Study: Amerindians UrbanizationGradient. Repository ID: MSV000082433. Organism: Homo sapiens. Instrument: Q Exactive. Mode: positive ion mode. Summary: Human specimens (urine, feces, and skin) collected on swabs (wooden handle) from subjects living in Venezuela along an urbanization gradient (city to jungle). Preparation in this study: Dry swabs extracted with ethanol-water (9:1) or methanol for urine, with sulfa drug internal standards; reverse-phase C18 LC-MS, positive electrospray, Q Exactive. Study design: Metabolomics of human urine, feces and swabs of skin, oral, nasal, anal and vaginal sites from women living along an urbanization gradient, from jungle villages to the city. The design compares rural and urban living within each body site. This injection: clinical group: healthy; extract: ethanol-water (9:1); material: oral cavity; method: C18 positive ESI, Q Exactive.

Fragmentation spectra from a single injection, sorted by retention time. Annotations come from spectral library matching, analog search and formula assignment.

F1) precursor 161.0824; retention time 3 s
- strong [> 50 %]: 93.0449 [C5H5N2+ loss of C3H4N2],120.0558 [C6H6N3+ loss of C2H3N],161.0826 [precursor]
- medium [10–50 %]: 68.0499 [C4H6N+ loss of C4H3N3],79.0294 [C4H3N2+ loss of C4H6N2],95.0605 [C5H7N2+ loss of C3H2N2],96.0445,119.0606 [C7H7N2+ loss of CH2N2],121.0638 [C6H7N3+•],134.0714 [C7H8N3+ loss of HCN]
Call: The ion is C8H9N4+.

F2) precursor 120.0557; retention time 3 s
- strong [> 50 %]: 120.0558 [precursor]
- medium [10–50 %]: 79.0294 [C4H3N2+ loss of C2H3N],93.0449 [C5H5N2+ loss of HCN]
- weak [≤ 10 %]: 52.0188 [C3H2N+ loss of C3H4N2],66.0343 [C4H4N+ loss of C2H2N2],68.0499,80.0328,91.0545,93.0700,103.0544
Call: The ion is C6H6N3+.

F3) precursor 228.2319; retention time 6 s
- strong [> 50 %]: 228.2326 [precursor]
- medium [10–50 %]: 57.0705 [C4H9+],69.0703 [C5H9+],83.0858 [C6H11+]
- weak [≤ 10 %]: 55.0548 [C4H7+],71.0496 [C4H7O+],81.0701 [C6H9+],97.1015 [C7H13+],109.1013 [C8H13+],133.1010
Call: The ion is C14H30NO+.

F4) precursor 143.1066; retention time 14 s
- strong [> 50 %]: 55.0548 [C4H7+ loss of C4H8O2],69.0703 [C5H9+ loss of C3H6O2],83.0858 [C6H11+ loss of C2H4O2]
- medium [10–50 %]: 71.0496 [C4H7O+ loss of C4H8O],85.0650 [C5H9O+ loss of C3H6O],97.0649 [C6H9O+ loss of C2H6O],97.1014 [C7H13+ loss of CH2O2],107.0856 [C8H11+ loss of 2 H2O],125.0961,143.1066 [precursor]
Call: Likely formula C8H14O2 ([M+H]+, ion C8H15O2+).
Structure candidates for C8H14O2 [M+H]+, most likely first: CCCC1CCCC(=O)O1 (0.10); other (0.90)

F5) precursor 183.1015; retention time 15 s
- strong [> 50 %]: 95.0494 [C6H7O+ loss of C4H8O2],95.0857 [C7H11+ loss of C3H4O3],123.0442 [C7H7O2+ loss of C3H8O],123.0806
- medium [10–50 %]: 97.0649 [C6H9O+ loss of C4H6O2],99.0440 [C5H7O2+ loss of C5H8O],125.0598 [C7H9O2+ loss of C3H6O],137.0960 [C9H13O+ loss of CH2O2],155.0711 [C8H11O3+ loss of C2H4],165.0916 [C10H13O2+ loss of H2O]
Call: The ion is C10H15O3+.

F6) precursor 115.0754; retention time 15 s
- strong [> 50 %]: 69.0703 [C5H9+ loss of CH2O2]
- medium [10–50 %]: 55.0548 [C4H7+ loss of C2H4O2],73.0651 [C4H9O+ loss of C2H2O],97.0649 [C6H9O+ loss of H2O]
- weak [≤ 10 %]: 59.0497 [C3H7O+ loss of C3H4O],69.0339 [C4H5O+ loss of C2H6O],74.0966,79.0544 [C6H7+ loss of 2 H2O],87.0444 [C4H7O2+ loss of C2H4],115.0755 [precursor]
Call: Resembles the [M+H]+ spectrum of Mevalolactone (CC1(O)CCOC(=O)C1, m/z 131.0703); the precursor differs by -O. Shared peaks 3, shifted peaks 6. That gives C6H10O2 ([M+H]+). Reads as one oxygen fewer (a deoxy form).

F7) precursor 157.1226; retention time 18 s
- strong [> 50 %]: 55.0548 [C4H7+],69.0703 [C5H9+ loss of C4H8O2],83.0858 [C6H11+ loss of C3H6O2],97.0648 [C6H9O+ loss of C3H8O],97.1013 [C7H13+ loss of C2H4O2]
- medium [10–50 %]: 83.0494 [C5H7O+ loss of C4H10O],93.0700 [C7H9+ loss of C2H8O2],95.0857 [C7H11+ loss of C2H6O2],111.0809 [C7H11O+ loss of C2H6O],139.1118 [C9H15O+ loss of H2O]
Call: Likely formula C9H16O2 ([M+H]+, ion C9H17O2+). Likely class: Lactones.
Structure candidates for C9H16O2 [M+H]+, most likely first: Hept-trans-2-en-1-yl acetate, CCCCC=CCOC(C)=O (0.07); hex-2-en-1-yl propanoate, CCCC=CCOC(=O)CC (0.06); Delta-nonalactone, CCCCC1CCCC(=O)O1 (0.04); Allyl hexanoate, C=CCOC(=O)CCCCC (0.03); other (0.80)

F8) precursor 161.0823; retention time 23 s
- strong [> 50 %]: 93.0449 [C5H5N2+ loss of C3H4N2],120.0558 [C6H6N3+ loss of C2H3N],161.0825 [precursor]
- medium [10–50 %]: 68.0499 [C4H6N+ loss of C4H3N3],79.0294 [C4H3N2+ loss of C4H6N2],95.0605 [C5H7N2+ loss of C3H2N2],96.0445,119.0605 [C7H7N2+ loss of CH2N2],121.0638 [C6H7N3+•],134.0714 [C7H8N3+ loss of HCN]
Call: The ion is C8H9N4+.

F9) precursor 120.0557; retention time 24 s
- strong [> 50 %]: 120.0558 [precursor]
- medium [10–50 %]: 68.0499,79.0294 [C4H3N2+ loss of C2H3N],93.0449 [C5H5N2+ loss of HCN]
- weak [≤ 10 %]: 52.0188 [C3H2N+ loss of C3H4N2],66.0343 [C4H4N+ loss of C2H2N2],80.0326,91.0544,93.0700,94.0481
Call: The ion is C6H6N3+.

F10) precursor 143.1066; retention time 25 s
- strong [> 50 %]: 55.0548 [C4H7+ loss of C4H8O2],69.0703 [C5H9+ loss of C3H6O2],83.0858 [C6H11+ loss of C2H4O2],97.1014 [C7H13+ loss of CH2O2]
- medium [10–50 %]: 71.0495 [C4H7O+ loss of C4H8O],83.0495 [C5H7O+ loss of C3H8O],97.0649 [C6H9O+ loss of C2H6O],107.0859 [C8H11+ loss of 2 H2O],125.0965,143.1072 [precursor]
Call: Likely formula C8H14O2 ([M+H]+, ion C8H15O2+).
Structure candidates for C8H14O2 [M+H]+, most likely first: CCCC1CCCC(=O)O1 (0.10); other (0.90)

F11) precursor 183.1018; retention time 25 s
- strong [> 50 %]: 95.0492 [C6H7O+ loss of C4H8O2],95.0856 [C7H11+ loss of C3H4O3],123.0442 [C7H7O2+ loss of C3H8O],123.0807,125.0598 [C7H9O2+ loss of C3H6O]
- medium [10–50 %]: 99.0440 [C5H7O2+ loss of C5H8O],137.0964 [C9H13O+ loss of CH2O2],155.0704 [C8H11O3+ loss of C2H4],165.0912 [C10H13O2+ loss of H2O],183.1026 [precursor]
Call: The ion is C10H15O3+.

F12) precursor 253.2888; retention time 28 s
- strong [> 50 %]: 57.0704 [C4H9+],71.0859 [C5H11+]
- medium [10–50 %]: 69.0702 [C5H9+],85.1016 [C6H13+]
- weak [≤ 10 %]: 67.0547,83.0859 [C6H11+],95.0857,99.0445,109.1013,119.0857
Call: The ion is C18H37+.

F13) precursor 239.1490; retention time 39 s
- strong [> 50 %]: 89.0598 [C4H9O2+]
- medium [10–50 %]: 133.0860 [C6H13O3+]
- weak [≤ 10 %]: 107.0703,151.0967,177.1123,179.0682,181.0469,195.1227 [C8H19O5+ loss of C2H4O],221.0791,239.1499 [precursor]
Call: The ion is C10H23O6+. Likely class: Organooxygen compounds. Possibly formed in the source.

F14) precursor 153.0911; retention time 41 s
- strong [> 50 %]: 95.0492 [C6H7O+ loss of C3H6O],111.0442 [C6H7O2+ loss of C3H6],111.0805 [C7H11O+ loss of C2H2O],125.0599 [C7H9O2+ loss of C2H4]
- medium [10–50 %]: 56.9654,59.0497 [C3H7O+ loss of C6H6O],93.0700 [C7H9+ loss of C2H4O2],107.0857 [C8H11+ loss of CH2O2],109.0649 [C7H9O+ loss of C2H4O],153.0912 [precursor]
Call: The ion is C9H13O2+.

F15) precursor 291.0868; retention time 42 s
- strong [> 50 %]: 123.0442 [C7H7O2+],139.0391 [C7H7O3+]
- medium [10–50 %]: 147.0438 [C9H7O2+],165.0546 [C9H9O3+],207.0649 [C11H11O4+ loss of C4H4O2]
- weak [≤ 10 %]: 95.0490 [C6H7O+],99.0442,109.0649,161.0595 [C10H9O2+],291.0829
Call: C15H14O6, seen as [M+H]+. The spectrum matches epicatechin, Oc1cc(O)c2c(c1)OC(c1ccc(O)c(O)c1)C(O)C2 (MSI level 2). Alternative with the same formula: 3`,4,4`,5,7-Pentahydroxyflavan (Oc1cc(O)c2c(c1)OC(c1ccc(O)c(O)c1)CC2O). (Flavonoids)

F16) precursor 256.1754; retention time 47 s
- strong [> 50 %]: 89.0598 [C4H9O2+],133.0860 [C6H13O3+],239.1491
- weak [≤ 10 %]: 107.0704,151.0966,177.1123 [C8H17O4+ loss of C2H9NO2],195.1225,215.0593,233.0704,240.1532
Call: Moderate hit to pentaethylene glycol, OCCOCCOCCOCCOCCO; C10H22O6 as [M+NH4]+. The formula is firmer than the structure.

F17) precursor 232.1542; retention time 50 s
- strong [> 50 %]: 85.0286 [C4H5O2+]
- medium [10–50 %]: 60.0813 [C3H10N+],72.0811 [C4H10N+],86.0966 [C5H12N+],97.0650 [C6H9O+],173.0809 [C8H13O4+ loss of C3H9N],232.1544 [precursor]
- weak [≤ 10 %]: 137.0599 [C8H9O2+ loss of C3H13NO2],144.1022 [C7H14NO2+ loss of C4H8O2],197.0812
Call: Lipid: CAR 4:0 (C11H21NO4, [M+H]+).

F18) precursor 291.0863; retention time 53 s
- strong [> 50 %]: 123.0441 [C7H7O2+],139.0390 [C7H7O3+]
- medium [10–50 %]: 147.0441 [C9H7O2+],165.0548 [C9H9O3+]
- weak [≤ 10 %]: 95.0493 [C6H7O+],205.9902,207.0659 [C11H11O4+ loss of C4H4O2],259.1146,267.9903,291.0876 [precursor]
Call: Neutral formula C15H14O6 ([M+H]+); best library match epicatechin, SMILES Oc1cc(O)c2c(c1)OC(c1ccc(O)c(O)c1)C(O)C2. Ambiguous: 3`,4,4`,5,7-Pentahydroxyflavan (Oc1cc(O)c2c(c1)OC(c1ccc(O)c(O)c1)CC2O) fits too. Compound class: Phenylpropanoids and polyketides > Flavonoids.

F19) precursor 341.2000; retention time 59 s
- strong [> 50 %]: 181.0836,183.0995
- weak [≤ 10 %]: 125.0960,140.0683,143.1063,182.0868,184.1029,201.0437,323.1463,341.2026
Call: No annotation.

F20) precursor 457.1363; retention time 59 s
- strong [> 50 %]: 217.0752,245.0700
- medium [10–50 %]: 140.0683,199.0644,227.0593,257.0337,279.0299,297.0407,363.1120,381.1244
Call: No annotation.

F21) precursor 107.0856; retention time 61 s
- strong [> 50 %]: 79.0545 [C6H7+ loss of C2H4],91.0543 [C7H7+ loss of CH4],107.0856 [precursor]
- medium [10–50 %]: 105.0700
- weak [≤ 10 %]: 65.0390 [C5H5+ loss of C3H6],67.0546 [C5H7+ loss of C3H4],87.0042,92.0571,92.0626,95.0492
Call: The ion is C8H11+. Possibly formed in the source.

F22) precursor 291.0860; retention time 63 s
- strong [> 50 %]: 139.0390 [C7H7O3+]
- medium [10–50 %]: 123.0441 [C7H7O2+],147.0442 [C9H7O2+],165.0548 [C9H9O3+],259.1151
- weak [≤ 10 %]: 140.0423,151.0398 [C8H7O3+],161.0597 [C10H9O2+],207.0656 [C11H11O4+ loss of C4H4O2],291.0887 [precursor]
Call: Level 2: epicatechin | C15H14O6 | [M+H]+ | c1(O)cc(O)c2c(c1)OC(c1ccc(O)c(O)c1)C(O)C2 The isomer 3`,4,4`,5,7-Pentahydroxyflavan (Oc1cc(O)c2c(c1)OC(c1ccc(O)c(O)c1)CC2O) fits about as well. Class: Flavonoids.

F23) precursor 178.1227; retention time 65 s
- strong [> 50 %]: 178.1228 [precursor]
- medium [10–50 %]: 58.0656 [C3H8N+],91.0543 [C7H7+ loss of C4H9NO],119.0493 [C8H7O+ loss of C3H9N]
- weak [≤ 10 %]: 59.0496 [C3H7O+],81.0702 [C6H9+ loss of C5H7NO],97.0650 [C6H9O+ loss of C5H7N],98.0682,99.0805 [C6H11O+ loss of C5H5N],142.0945
Call: The ion is C11H16NO+.
Structure candidates for C11H16NO [M]+, most likely first: (3-formylphenyl)methyl-trimethylazanium, C[N+](C)(C)Cc1cccc(C=O)c1 (0.29); (2-formylphenyl)methyl-trimethylazanium, C[N+](C)(C)Cc1ccccc1C=O (0.27); trimethyl(phenacyl)azanium, C[N+](C)(C)CC(=O)c1ccccc1 (0.16); (4-formylphenyl)methyl-trimethylazanium, C[N+](C)(C)Cc1ccc(C=O)cc1 (0.04); other (0.24)

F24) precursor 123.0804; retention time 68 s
- strong [> 50 %]: 79.0181 [C5H3O+ loss of C3H8],88.0233
- medium [10–50 %]: 56.9653,67.0546 [C5H7+ loss of C3H4O],70.0129,95.0856 [C7H11+ loss of CO],123.0805
- weak [≤ 10 %]: 79.0545 [C6H7+ loss of C2H4O],81.0701 [C6H9+ loss of C2H2O],95.0492 [C6H7O+ loss of C2H4]
Call: Likely formula C8H10O ([M+H]+, ion C8H11O+).

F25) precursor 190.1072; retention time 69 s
- strong [> 50 %]: 137.0598 [C8H9O2+ loss of 2 H2O + NH3],173.0811 [C8H13O4+ loss of NH3]
- medium [10–50 %]: 81.0701 [C6H9+],88.0217,109.0648 [C7H9O+ loss of CH7NO3],127.0754 [C7H11O2+ loss of CH5NO2],147.1170,155.0704 [C8H11O3+ loss of H2O + NH3],167.9773,171.1167
Call: Likely formula C8H12O4 ([M+NH4]+, ion C8H16NO4+).

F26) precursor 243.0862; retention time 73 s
- strong [> 50 %]: 140.0469 [C7H8O3+•],155.0704 [C8H11O3+ loss of C3H4O3],181.0497 [C9H9O4+ loss of C2H6O2],215.0593
- medium [10–50 %]: 95.0492 [C6H7O+],165.0548 [C9H9O3+ loss of C2H6O3],193.0498 [C10H9O4+ loss of CH6O2],193.1386,207.0654 [C11H11O4+ loss of 2 H2O],233.0700
Call: Likely formula C11H14O6 ([M+H]+, ion C11H15O6+).
Structure candidates for C11H14O6 [M+H]+, most likely first: 2,3-dihydroxy-1-(4-hydroxy-3,5-dimethoxyphenyl)propan-1-one, COc1cc(C(=O)C(O)CO)cc(OC)c1O (0.48); methyl 2-hydroxy-2-(4-hydroxy-3,5-dimethoxyphenyl)acetate, COC(=O)C(O)c1cc(OC)c(O)c(OC)c1 (0.04); other (0.48)

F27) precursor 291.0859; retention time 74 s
- strong [> 50 %]: 123.0442 [C7H7O2+],139.0391 [C7H7O3+]
- medium [10–50 %]: 147.0441 [C9H7O2+],165.0548 [C9H9O3+],259.1151
- weak [≤ 10 %]: 140.0423,151.0396 [C8H7O3+],161.0604 [C10H9O2+],207.0654 [C11H11O4+ loss of C4H4O2],291.0892 [precursor]
Call: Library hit: epicatechin; C15H14O6; [M+H]+; c12cc(O)cc(O)c1CC(O)C(c1ccc(O)c(O)c1)O2. The isomer 3`,4,4`,5,7-Pentahydroxyflavan (Oc1cc(O)c2c(c1)OC(c1ccc(O)c(O)c1)CC2O) fits about as well.

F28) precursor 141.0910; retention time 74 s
- strong [> 50 %]: 97.0649 [C6H9O+ loss of C2H4O]
- medium [10–50 %]: 81.0701 [C6H9+ loss of C2H4O2],95.0856 [C7H11+ loss of CH2O2]
- weak [≤ 10 %]: 55.0184 [C3H3O+ loss of C5H10O],85.0286 [C4H5O2+ loss of C4H8],98.0681,113.0961 [C7H13O+ loss of CO],113.9638,123.0805,141.0910 [precursor]
Call: The ion is C8H13O2+.

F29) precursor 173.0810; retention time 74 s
- strong [> 50 %]: 109.0649 [C7H9O+ loss of CH2O2 + H2O],137.0598 [C8H9O2+ loss of 2 H2O]
- medium [10–50 %]: 81.0701 [C6H9+ loss of C2H4O4],97.0649 [C6H9O+ loss of C2H4O3],111.0441 [C6H7O2+ loss of C2H6O2],122.0193,127.0754 [C7H11O2+ loss of CH2O2],150.0144,155.0705 [C8H11O3+ loss of H2O],155.1068
Call: The ion is C8H13O4+.

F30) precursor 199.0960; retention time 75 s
- strong [> 50 %]: 95.0492 [C6H7O+],181.0860 [C10H13O3+ loss of H2O]
- medium [10–50 %]: 74.0967,93.0700 [C7H9+],128.9508,135.0805,139.0754 [C8H11O2+ loss of C2H4O2],140.0469 [C7H8O3+•],153.0913 [C9H13O2+ loss of CH2O2],163.0755 [C10H11O2+ loss of 2 H2O]
Call: Likely formula C10H14O4 ([M+H]+, ion C10H15O4+).

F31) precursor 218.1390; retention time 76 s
- strong [> 50 %]: 183.1018 [C10H15O3+ loss of H2O + NH3]
- medium [10–50 %]: 99.0442 [C5H7O2+],123.0805,155.1067 [C9H15O2+ loss of CH5NO2],165.0912 [C10H13O2+ loss of 2 H2O + NH3]
- weak [≤ 10 %]: 87.0442 [C4H7O2+],125.0599 [C7H9O2+ loss of C3H11NO2],137.0961 [C9H13O+ loss of CH7NO3],172.9526,184.1055
Call: Likely formula C10H16O4 ([M+NH4]+, ion C10H20NO4+).
Structure candidates for C10H16O4 [M+NH4]+, most likely first: 6,9-dioxo-decanoic acid, CC(=O)CCC(=O)CCCCC(=O)O (0.17); other (0.83)

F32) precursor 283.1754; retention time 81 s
- strong [> 50 %]: 89.0598 [C4H9O2+ from *CCOCCO]
- medium [10–50 %]: 133.0860 [C6H13O3+ from *CCOCCOCCO]
- weak [≤ 10 %]: 87.0442 [C4H7O2+],90.0631,107.0704,177.1124 [C8H17O4+ from *CCOCCOCCOCCO],195.1227 [C8H19O5+ from *OCCOCCOCCOCCO],225.1107,239.1492 [C10H23O6+ loss of C2H4O],265.1408
Call: Hexaethylene glycol, C12H26O7, [M+H]+, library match (level 2). SMILES OCCOCCOCCOCCOCCOCCO. Class: Organooxygen compounds.

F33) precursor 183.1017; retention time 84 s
- strong [> 50 %]: 99.0441 [C5H7O2+ loss of C5H8O],123.0805,125.0598 [C7H9O2+ loss of C3H6O],137.0961 [C9H13O+ loss of CH2O2],165.0911 [C10H13O2+ loss of H2O],183.1017 [precursor]
- medium [10–50 %]: 93.0700 [C7H9+ loss of C3H6O3],95.0856 [C7H11+ loss of C3H4O3],97.0649 [C6H9O+ loss of C4H6O2],155.1067 [C9H15O2+ loss of CO]
Call: The ion is C10H15O3+.

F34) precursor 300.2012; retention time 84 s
- strong [> 50 %]: 89.0598 [C4H9O2+ from *CCOCCO],133.0860 [C6H13O3+ from *CCOCCOCCO]
- medium [10–50 %]: 177.1122,283.1748 [C12H27O7+ loss of NH3]
- weak [≤ 10 %]: 87.0442,90.0631,107.0703,195.1228,239.1490,284.1782
Call: C12H26O7, seen as [M+NH4]+; assigned to Hexaethylene glycol, OCCOCCOCCOCCOCCOCCO.
Structure candidates for C12H26O7 [M+NH4]+, most likely first: Hexaethylene glycol, OCCOCCOCCOCCOCCOCCO (0.95); other (0.05)

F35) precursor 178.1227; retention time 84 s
- strong [> 50 %]: 119.0492 [C8H7O+ loss of C3H9N],178.1227 [precursor]
- medium [10–50 %]: 58.0656 [C3H8N+],91.0543 [C7H7+ loss of C4H9NO]
- weak [≤ 10 %]: 59.0734,95.0857,120.0525,142.0945,147.0438,160.0756
Call: The ion is C11H16NO+.
Structure candidates for C11H16NO [M]+, most likely first: (2-formylphenyl)methyl-trimethylazanium, C[N+](C)(C)Cc1ccccc1C=O (0.16); trimethyl(phenacyl)azanium, C[N+](C)(C)CC(=O)c1ccccc1 (0.09); (3-formylphenyl)methyl-trimethylazanium, C[N+](C)(C)Cc1cccc(C=O)c1 (0.06); other (0.69)

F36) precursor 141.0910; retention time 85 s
- strong [> 50 %]: 81.0701 [C6H9+ loss of C2H4O2],95.0856 [C7H11+ loss of CH2O2],97.0649 [C6H9O+ loss of C2H4O]
- medium [10–50 %]: 55.0184 [C3H3O+ loss of C5H10O],67.0546 [C5H7+ loss of C3H6O2],85.0286 [C4H5O2+ loss of C4H8],123.0805,141.0910 [precursor]
- weak [≤ 10 %]: 56.9653,95.0492 [C6H7O+ loss of C2H6O]
Call: The ion is C8H13O2+.

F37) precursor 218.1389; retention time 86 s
- strong [> 50 %]: 183.1017 [C10H15O3+ loss of H2O + NH3]
- medium [10–50 %]: 99.0441 [C5H7O2+],155.1068 [C9H15O2+ loss of CH5NO2],165.0912 [C10H13O2+ loss of 2 H2O + NH3]
- weak [≤ 10 %]: 123.0805,125.0598 [C7H9O2+ loss of C3H11NO2],127.0754 [C7H11O2+ loss of C3H9NO2],137.0962 [C9H13O+ loss of CH7NO3],141.0910 [C8H13O2+ loss of C2H7NO2],184.1050
Call: Likely formula C10H16O4 ([M+NH4]+, ion C10H20NO4+).
Structure candidates for C10H16O4 [M+NH4]+, most likely first: 6,9-dioxo-decanoic acid, CC(=O)CCC(=O)CCCCC(=O)O (0.18); other (0.82)

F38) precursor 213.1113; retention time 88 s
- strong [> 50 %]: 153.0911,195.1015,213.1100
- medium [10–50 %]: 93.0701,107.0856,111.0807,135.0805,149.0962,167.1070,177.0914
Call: Unassigned.
